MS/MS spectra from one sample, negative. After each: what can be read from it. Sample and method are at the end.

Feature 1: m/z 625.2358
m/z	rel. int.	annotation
509.2244	100	C22H37O13-
347.1711	42	C16H27O8-
301.0351	8	C15H9O7-
300.0274	15	C15H8O7-•
271.0250	9
191.0207	5	C6H7O7-
179.0569	7	C6H11O6-
115.0039	16	C4H3O4-
113.0248	9	C5H5O3-
101.0245	24	C4H5O3-
89.0246	14	C3H5O3-
87.0088	5	C3H3O3-
85.0295	25	C4H5O2-
83.0140	6	C4H3O2-
73.0295	7	C3H5O2-
71.0139	41	C3H3O2-
69.0680	6
59.0139	39	C2H3O2-
Result: Ion formula C26H41O17-; adduct and structure open. CE 27.5.

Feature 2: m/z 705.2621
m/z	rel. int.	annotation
617.2821	19	C29H45O14- (C2O4 lost)
575.2712	50	C27H43O13-
557.2610	7	C27H41O12-
533.2604	12	C25H41O12-
515.2505	20	C25H39O11-
413.2179	7	C21H33O8-
371.2075	9	C19H31O7-
161.0457	12	C6H9O5-
161.0249	8	C9H5O3-
143.0351	7	C6H7O4-
113.0246	21	C5H5O3-
101.0245	28	C4H5O3-
89.0246	8	C3H5O3-
85.0296	19	C4H5O2-
83.0140	9	C4H3O2-
73.0295	20	C3H5O2-
71.0139	31	C3H3O2-
59.0139	100	C2H3O2-
Result: Ion formula C31H45O18-; adduct and structure open. CE 27.5.

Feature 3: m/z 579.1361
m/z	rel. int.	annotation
579.1346	7	C26H27O15- (precursor)
285.0416	6	C15H9O6-
211.0612	22	C10H11O5-
193.0507	12	C10H9O4-
191.0201	5	C6H7O7-
175.0404	9	C10H7O3-
173.0097	12	C6H5O6-
160.0167	7
153.0559	10	C8H9O3-
147.0302	8	C5H7O5-
137.0244	5	C7H5O3-
134.0376	13	C8H6O2-•
129.0196	40	C5H5O4-
111.0088	14	C5H3O3-
85.0295	100	C4H5O2-
83.0140	6	C4H3O2-
69.0705	6	C5H9-
57.0345	17	C3H5O-
Result: Likely formula C26H28O15 ([M-H]-, ion C26H27O15-). CE 27.5.

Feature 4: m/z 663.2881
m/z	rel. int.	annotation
619.3018	7
577.2878	23	C27H45O13- (C3H2O3 lost)
561.2908	10	C27H45O12-
559.2758	25	C27H43O12-
179.0560	14	C6H11O6-
161.0452	12	C6H9O5-
143.0350	6	C6H7O4-
119.0352	14	C4H7O4-
113.0246	39	C5H5O3-
101.0245	34	C4H5O3-
95.0140	6	C5H3O2-
89.0245	36	C3H5O3-
87.0088	5	C3H3O3-
85.0295	23	C4H5O2-
83.0139	11	C4H3O2-
73.0295	40	C3H5O2-
71.0138	47	C3H3O2-
59.0138	100	C2H3O2-
Result: Likely formula C30H48O16 ([M-H]-, ion C30H47O16-). CE 27.5.

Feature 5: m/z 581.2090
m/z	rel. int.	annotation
538.2225	6
537.2195	100	C23H37O14- (CO2 lost)
503.1735	3
495.2083	10	C21H35O13- (C3H2O3 lost)
477.1960	3
375.1662	7	C17H27O9-
333.1557	36	C15H25O8-
315.1442	7
171.1027	18	C9H15O3-
161.0243	2
113.0246	5	C5H5O3-
101.0244	5	C4H5O3-
89.0246	2
85.0298	8	C4H5O2-
83.0138	2
73.0295	3
71.0139	15	C3H3O2-
59.0138	21	C2H3O2-
Result: Ion formula C24H37O16-; adduct and structure open. CE 27.5.

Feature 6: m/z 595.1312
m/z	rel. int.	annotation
389.1820	18
197.0456	25	C9H9O5-
191.0198	10	C6H7O7-
173.0093	9	C6H5O6-
164.0479	6
153.0559	9	C8H9O3-
149.0246	7	C8H5O3-
147.0302	15	C5H7O5-
129.0195	24	C5H5O4-
121.0296	13	C7H5O2-
111.0088	10	C5H3O3-
101.0246	7	C4H5O3-
96.9601	7
85.0296	100	C4H5O2-
83.0140	6	C4H3O2-
71.0138	8	C3H3O2-
59.0138	15	C2H3O2-
57.0345	14	C3H5O-
Result: Likely formula C26H28O16 ([M-H]-, ion C26H27O16-). CE 27.5.
Structure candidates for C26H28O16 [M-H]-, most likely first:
  COc1cc(C=CC(=O)OC(C(=O)O)C(O)C(O)C(OC(=O)c2cc(OC)c(O)c(OC)c2)C(=O)O)cc(OC)c1O (in silico) (0.12)
  none of these (0.88)

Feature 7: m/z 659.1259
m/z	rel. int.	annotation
341.0518	7	C14H13O10-
279.0515	17	C13H11O7-
235.0614	57	C12H11O5-
221.0281	11
207.0663	28	C11H11O4-
192.0433	14	C10H8O4-•
167.0350	100	C8H7O4-
152.0116	30	C7H4O4-•
136.0168	10
129.0196	57	C5H5O4-
123.0454	38	C7H7O2-
123.0092	6
111.0089	39	C5H3O3-
108.0218	34	C6H4O2-•
91.0190	10
85.0296	96	C4H5O2-
83.0139	18	C4H3O2-
57.0345	13	C3H5O-
Result: Likely formula C30H28O17 ([M-H]-, ion C30H27O17-). CE 27.5.

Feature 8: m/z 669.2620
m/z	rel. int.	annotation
539.2708	8	C24H43O13-
521.2600	5	C24H41O12-
507.1874	63	C25H31O11-
497.2608	8	C22H41O12-
489.1771	21	C25H29O10-
479.2499	29	C22H39O11-
461.2393	13	C22H37O10-
345.1556	7	C16H25O8-
179.0352	7	C9H7O4-
161.0246	100	C9H5O3-
135.0455	10	C8H7O2-
133.0297	31	C8H5O2-
125.0245	5	C6H5O3-
113.0246	5	C5H5O3-
101.0245	8	C4H5O3-
85.0295	6	C4H5O2-
71.0139	11	C3H3O2-
59.0138	39	C2H3O2-
Result: The ion is best explained as C28H45O18-. CE 27.5.

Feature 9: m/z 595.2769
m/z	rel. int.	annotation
535.2555	4	C28H39O10- (C2H4O2 lost)
523.2184	3
454.2209	1
161.0457	1
113.0246	2
101.0246	5	C4H5O3-
83.0139	2
73.0295	8	C3H5O2-
71.0139	4
59.0138	100	C2H3O2-
Result: Ion formula C30H43O12-; adduct and structure open. CE 27.5.

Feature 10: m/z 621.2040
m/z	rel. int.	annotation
621.2031	11	C26H37O17- (precursor)
209.0304	11	C6H9O8-
191.0199	57	C6H7O7-
173.0097	2
147.0301	15	C5H7O5-
129.0196	8	C5H5O4-
111.0089	5	C5H3O3-
103.0038	2
89.0248	2
85.0296	100	C4H5O2-
84.0218	1
83.0138	2
75.0087	2
72.9932	1
71.0139	5	C3H3O2-
59.0138	9	C2H3O2-
57.0345	13	C3H5O-
55.0188	2
Result: Likely formula C26H38O17 ([M-H]-, ion C26H37O17-). CE 27.5.

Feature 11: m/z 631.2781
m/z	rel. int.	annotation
631.2780	100	C34H39N4O8- (precursor)
599.2516	42	C33H35N4O7- (CH4O lost)
555.2603	11
537.2555	10
509.2163	12
508.2107	28	C27H30N3O7-
476.1823	15	C26H26N3O6-
418.1777	10	C24H24N3O4-
372.1712	10	C23H22N3O2-
337.1202	10	C19H17N2O4-
293.1298	37	C18H17N2O2-
292.1222	18	C18H16N2O2-•
291.1142	14	C18H15N2O2-
278.1059	29	C17H14N2O2-•
277.0974	15
251.1194	29	C16H15N2O-
122.0613	48	C7H8NO-
120.0823	27	C8H10N-
Result: Ion formula C34H39N4O8-; adduct and structure open. Class: Tetrapyrroles and derivatives. CE 27.5.

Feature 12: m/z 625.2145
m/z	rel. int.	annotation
510.2035	4
509.2032	73	C25H33O11-
373.1858	6
347.1711	12	C16H27O8-
329.1962	3
179.0351	4
162.0279	2
161.0246	100	C9H5O3-
135.0455	6	C8H7O2-
133.0297	33	C8H5O2-
132.0220	3
115.0038	15	C4H3O4-
113.0246	3
101.0246	6	C4H5O3-
85.0296	5	C4H5O2-
83.0140	2
71.0139	14	C3H3O2-
59.0138	8	C2H3O2-
Result: Likely formula C29H38O15 ([M-H]-, ion C29H37O15-). CE 27.5.

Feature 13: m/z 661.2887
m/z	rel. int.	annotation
661.2869	33	C35H41N4O9- (precursor)
629.2623	100	C34H37N4O8- (CH4O lost)
597.2360	48	C33H33N4O7- (C2H8O2 lost)
553.2463	54
538.2198	58	C28H32N3O8-
535.2349	17
506.1931	33	C27H28N3O7-
351.0987	38	C19H15N2O5-
350.0911	13	C19H14N2O5-•
308.1162	16	C18H16N2O3-•
307.1091	44	C18H15N2O3-
292.0859	16	C17H12N2O3-•
285.1247	55	C16H17N2O3-
279.1135	17	C17H15N2O2-
241.1345	15	C15H17N2O-
239.1190	23	C15H15N2O-
213.1035	20	C13H13N2O-
122.0614	37	C7H8NO-
Result: Likely formula C35H42N4O9 ([M-H]-, ion C35H41N4O9-). CE 27.5.

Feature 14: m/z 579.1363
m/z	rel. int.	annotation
403.0883	6	C16H19O12-
341.0877	6	C15H17O9-
279.0855	3
211.0614	14	C10H11O5-
193.0510	9	C10H9O4-
191.0200	23	C6H7O7-
173.0092	9	C6H5O6-
160.0163	3
153.0558	4	C8H9O3-
147.0301	14	C5H7O5-
134.0376	12	C8H6O2-•
129.0195	36	C5H5O4-
111.0090	13	C5H3O3-
85.0296	100	C4H5O2-
83.0140	5	C4H3O2-
71.0138	4
59.0139	6	C2H3O2-
57.0346	16	C3H5O-
Result: Likely formula C26H28O15 ([M-H]-, ion C26H27O15-). CE 27.5.

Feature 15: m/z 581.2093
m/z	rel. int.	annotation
375.1662	100	C17H27O9-
333.1557	57	C15H25O8-
315.1446	14	C15H23O7-
191.0206	2
178.8344	2
171.1031	27	C9H15O3-
125.0973	4	C8H13O-
113.0241	4
101.0245	7	C4H5O3-
95.0145	2
89.0246	2
85.0782	2
85.0297	9	C4H5O2-
73.0295	4
71.0139	7	C3H3O2-
68.0580	2
61.9882	2
59.0138	28	C2H3O2-
Result: Ion formula probably C24H37O16-. CE 27.5.

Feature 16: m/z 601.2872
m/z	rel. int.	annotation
395.2433	12	C22H35O6-
354.2374	4
353.2335	100	C20H33O5-
335.2222	7	C20H31O4-
317.2127	8	C20H29O3-
299.2017	5	C20H27O2-
287.2013	3
179.0347	5	C9H7O4-
161.0245	13	C9H5O3-
135.0455	6	C8H7O2-
133.0295	5	C8H5O2-
116.9287	4
101.0246	3
89.0245	3
85.0295	5	C4H5O2-
71.0138	5	C3H3O2-
59.0139	13	C2H3O2-
57.0345	3
Result: Ion formula C29H45O13-; adduct and structure open. Class: Prenol lipids. CE 27.5.

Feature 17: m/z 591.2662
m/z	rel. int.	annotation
591.2658	49	C27H43O14- (precursor)
549.2559	50	C25H41O13- (C2H2O lost)
429.2148	10	C21H33O9-
387.2018	11	C19H31O8-
209.0457	26	C10H9O5-
161.0458	24	C6H9O5-
143.0353	8	C6H7O4-
125.0245	8	C6H5O3-
121.0296	38	C7H5O2-
119.0348	9	C4H7O4-
113.0245	39	C5H5O3-
101.0245	53	C4H5O3-
89.0246	26	C3H5O3-
85.0296	26	C4H5O2-
83.0138	13	C4H3O2-
73.0296	22	C3H5O2-
71.0139	67	C3H3O2-
59.0138	100	C2H3O2-
Result: Ion formula C27H43O14-; adduct and structure open. CE 27.5.

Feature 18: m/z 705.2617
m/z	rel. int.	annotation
617.2814	20	C29H45O14- (C2O4 lost)
575.2715	59	C27H43O13-
557.2603	10	C27H41O12-
533.2606	10	C25H41O12-
515.2492	14	C25H39O11-
371.2077	6	C19H31O7-
161.0456	8	C6H9O5-
143.0351	5	C6H7O4-
125.0246	5	C6H5O3-
113.0246	18	C5H5O3-
101.0245	23	C4H5O3-
99.0091	5	C4H3O3-
89.0245	10	C3H5O3-
85.0296	19	C4H5O2-
83.0140	8	C4H3O2-
73.0295	14	C3H5O2-
71.0139	31	C3H3O2-
59.0139	100	C2H3O2-
Result: Ion formula C31H45O18-; adduct and structure open. CE 27.5.

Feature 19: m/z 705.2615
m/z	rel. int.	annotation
617.2812	21	C29H45O14- (C2O4 lost)
575.2712	49	C27H43O13-
557.2606	7	C27H41O12-
533.2609	14	C25H41O12-
515.2505	16	C25H39O11-
457.3311	10
371.2093	6	C19H31O7-
161.0458	10	C6H9O5-
143.0350	5	C6H7O4-
113.0245	19	C5H5O3-
101.0245	25	C4H5O3-
97.0298	5	C5H5O2-
89.0246	10	C3H5O3-
85.0295	19	C4H5O2-
83.0139	7	C4H3O2-
73.0295	15	C3H5O2-
71.0138	31	C3H3O2-
59.0138	100	C2H3O2-
Result: Ion formula C31H45O18-; adduct and structure open. CE 27.5.

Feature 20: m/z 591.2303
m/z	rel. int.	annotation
429.1764	35	C20H29O10-
411.1667	15	C20H27O9-
385.1873	9	C19H29O8-
249.1135	47	C14H17O4-
229.1233	16	C15H17O2-
205.1237	40	C13H17O2-
187.1131	34	C13H15O-
179.0564	20	C6H11O6-
161.1340	15	C12H17-
161.0456	12	C6H9O5-
119.0352	21	C4H7O4-
113.0246	34	C5H5O3-
101.0245	28	C4H5O3-
89.0245	48	C3H5O3-
85.0296	47	C4H5O2-
80.9169	13
71.0138	51	C3H3O2-
59.0139	100	C2H3O2-
Result: Likely formula C26H40O15 ([M-H]-, ion C26H39O15-). CE 27.5.

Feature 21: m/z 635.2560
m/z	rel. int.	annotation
591.2676	20	C27H43O14- (CO2 lost)
549.2562	69	C25H41O13- (C3H2O3 lost)
531.2451	47	C25H39O12-
387.2031	13	C19H31O8-
179.0353	21	C9H7O4-
161.0452	13	C6H9O5-
161.0247	22	C9H5O3-
143.0349	12	C6H7O4-
135.0451	11	C8H7O2-
119.0352	14	C4H7O4-
113.0247	30	C5H5O3-
101.0246	40	C4H5O3-
89.0247	22	C3H5O3-
85.0295	25	C4H5O2-
83.0138	10	C4H3O2-
73.0296	23	C3H5O2-
71.0139	47	C3H3O2-
59.0138	100	C2H3O2-
Result: Ion formula C28H43O16-; adduct and structure open. CE 27.5.

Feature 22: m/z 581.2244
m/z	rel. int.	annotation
387.1681	2
367.0670	2
343.1767	3
323.0774	3
281.1754	7	C16H25O4-
213.1497	12	C12H21O3-
193.0508	11	C10H9O4-
191.0198	6	C6H7O7-
173.0092	8	C6H5O6-
147.0302	5	C5H7O5-
134.0374	12	C8H6O2-•
129.0195	18	C5H5O4-
111.0089	8	C5H3O3-
85.0296	100	C4H5O2-
83.0140	3
59.0139	6	C2H3O2-
57.0345	14	C3H5O-
55.0187	2
Result: Likely formula C28H38O13 ([M-H]-, ion C28H37O13-). CE 27.5.

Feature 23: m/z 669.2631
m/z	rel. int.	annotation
583.2614	100	C25H43O15- (C3H2O3 lost)
565.2510	44	C25H41O14-
433.2084	35	C20H33O10-
421.2083	26	C19H33O10-
289.1660	28	C14H25O6-
179.0351	33	C9H7O4-
161.0452	26	C6H9O5-
161.0247	68	C9H5O3-
135.0455	30	C8H7O2-
133.0296	21	C8H5O2-
113.0246	41	C5H5O3-
101.0245	58	C4H5O3-
89.0246	23	C3H5O3-
85.0296	42	C4H5O2-
83.0139	25	C4H3O2-
73.0295	37	C3H5O2-
71.0139	89	C3H3O2-
59.0138	98	C2H3O2-
Result: Likely formula C28H46O18 ([M-H]-, ion C28H45O18-). CE 27.5.

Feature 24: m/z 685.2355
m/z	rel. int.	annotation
539.1990	16	C22H35O15-
521.1884	6	C22H33O14-
477.1980	8	C21H33O12-
347.1718	17	C16H27O8-
337.0571	6	C15H13O9-
191.0200	12	C6H7O7-
173.0093	9	C6H5O6-
163.0403	13	C9H7O3-
147.0301	7	C5H7O5-
129.0196	20	C5H5O4-
119.0503	9	C8H7O-
111.0089	9	C5H3O3-
101.0244	6	C4H5O3-
85.0296	100	C4H5O2-
83.0139	5	C4H3O2-
71.0138	10	C3H3O2-
59.0139	7	C2H3O2-
57.0345	12	C3H5O-
Result: Likely formula C31H42O17 ([M-H]-, ion C31H41O17-). CE 27.5.

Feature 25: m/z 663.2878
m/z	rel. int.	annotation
577.2863	6	C27H45O13- (C3H2O3 lost)
559.2762	9	C27H43O12-
179.0564	16	C6H11O6-
161.0455	14	C6H9O5-
161.0243	4	C9H5O3-
149.0456	5	C5H9O5-
143.0353	7	C6H7O4-
131.0353	5	C5H7O4-
119.0353	15	C4H7O4-
113.0246	30	C5H5O3-
101.0245	39	C4H5O3-
95.0141	5	C5H3O2-
89.0245	33	C3H5O3-
85.0296	17	C4H5O2-
83.0138	10	C4H3O2-
73.0295	49	C3H5O2-
71.0138	44	C3H3O2-
59.0139	100	C2H3O2-
Result: Ion formula C30H47O16-; adduct and structure open. CE 27.5.

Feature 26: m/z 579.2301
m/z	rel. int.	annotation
420.2326	5
419.2291	100	C20H35O9-
378.2217	2
377.2184	41	C18H33O8-
359.2075	11	C18H31O7-
215.1653	23	C12H23O3-
161.0245	3
116.9286	4
115.0038	10	C4H3O4-
113.0243	3
101.0248	5	C4H5O3-
88.9881	3
87.0089	2
85.0296	7	C4H5O2-
83.0140	2
73.0294	3
71.0139	21	C3H3O2-
59.0139	18	C2H3O2-
Result: Ion formula probably C25H39O15-. CE 27.5.

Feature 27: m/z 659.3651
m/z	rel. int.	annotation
641.3552	5	C33H53O12- (H2O lost)
447.2239	8	C21H35O10-
405.2641	1
253.0928	6	C9H17O8-
212.1377	3
211.1341	100	C12H19O3-
193.1231	1
183.1391	6	C11H19O2-
101.0244	1
89.0244	1
59.0138	2
Result: Ion formula C33H55O13-; adduct and structure open. CE 27.5.

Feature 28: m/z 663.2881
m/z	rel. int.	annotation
619.3018	7
577.2878	23	C27H45O13- (C3H2O3 lost)
561.2908	10	C27H45O12-
559.2758	25	C27H43O12-
179.0560	14	C6H11O6-
161.0452	12	C6H9O5-
143.0350	6	C6H7O4-
119.0352	14	C4H7O4-
113.0246	39	C5H5O3-
101.0245	34	C4H5O3-
95.0140	6	C5H3O2-
89.0245	36	C3H5O3-
87.0088	5	C3H3O3-
85.0295	23	C4H5O2-
83.0139	11	C4H3O2-
73.0295	40	C3H5O2-
71.0138	47	C3H3O2-
59.0138	100	C2H3O2-
Result: Likely formula C30H48O16 ([M-H]-, ion C30H47O16-). CE 27.5.

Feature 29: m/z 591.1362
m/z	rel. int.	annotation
387.1457	10	C21H23O7-
223.0612	8	C11H11O5-
193.0507	17	C10H9O4-
191.0197	8	C6H7O7-
173.0093	8	C6H5O6-
166.0274	5
164.0483	6
151.0405	5	C8H7O3-
149.0246	9	C8H5O3-
147.0301	13	C5H7O5-
136.0168	5
134.0375	21	C8H6O2-•
129.0196	21	C5H5O4-
111.0090	12	C5H3O3-
85.0296	100	C4H5O2-
83.0139	4	C4H3O2-
59.0138	5	C2H3O2-
57.0345	13	C3H5O-
Result: Likely formula C27H28O15 ([M-H]-, ion C27H27O15-). Class: Organooxygen compounds. CE 27.5.

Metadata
Organism listed for the study: Leonurus japonicus
Acquired on: Q Exactive
Dataset: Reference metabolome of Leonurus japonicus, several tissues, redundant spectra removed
